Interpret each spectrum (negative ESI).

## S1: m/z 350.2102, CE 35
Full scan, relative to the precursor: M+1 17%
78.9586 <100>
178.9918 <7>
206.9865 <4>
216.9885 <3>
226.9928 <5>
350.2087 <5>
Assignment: Ion C16H33NO5P-, likely [M-H]- of C16H34NO5P; structure open. Likely class: Organic phosphoric acids and derivatives. It comes off at 8.9 min.
Assigned peaks: 78.9586 = O3P-; 350.2087 = C16H33NO5P- (precursor)

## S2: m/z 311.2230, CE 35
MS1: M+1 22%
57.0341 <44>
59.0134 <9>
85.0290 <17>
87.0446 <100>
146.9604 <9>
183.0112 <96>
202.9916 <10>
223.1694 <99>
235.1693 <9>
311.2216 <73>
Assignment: The ion is C18H31O4-. It comes off at 9.0 min.
Assigned peaks: 57.0341 = C3H5O-; 59.0134 = C2H3O2-; 85.0290 = C4H5O2-; 87.0446 = C4H7O2-; 223.1694 = C14H23O2- (loss of C4H8O2); 235.1693 = C15H23O2- (loss of C3H8O2); 311.2216 = C18H31O4- (precursor)

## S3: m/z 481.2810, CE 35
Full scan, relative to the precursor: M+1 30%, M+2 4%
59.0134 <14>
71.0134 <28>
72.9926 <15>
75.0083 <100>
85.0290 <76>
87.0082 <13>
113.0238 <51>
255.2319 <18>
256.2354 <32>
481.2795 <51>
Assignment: Ion C26H41O8-, likely [M-H]- of C26H42O8; structure open. It comes off at 9.0 min.
Assigned peaks: 59.0134 = C2H3O2-; 71.0134 = C3H3O2-; 72.9926 = C2HO3-; 75.0083 = C2H3O3-; 85.0290 = C4H5O2-; 87.0082 = C3H3O3-; 113.0238 = C5H5O3-; 255.2319 = C16H31O2-; 481.2795 = C26H41O8- (precursor)

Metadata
Species: Homo sapiens
Acquired on: Thermo Orbitrap Fusion Lumos Tribrid
Sample: material: bone marrow serum; treatment: CD19 CAR T cell therapy; clinical group: leukemia, short-term responder to CD19 CAR T therapy; method: reversed-phase negative; time: day 28 after CAR T infusion; sample source: Bone marrow serum
Project: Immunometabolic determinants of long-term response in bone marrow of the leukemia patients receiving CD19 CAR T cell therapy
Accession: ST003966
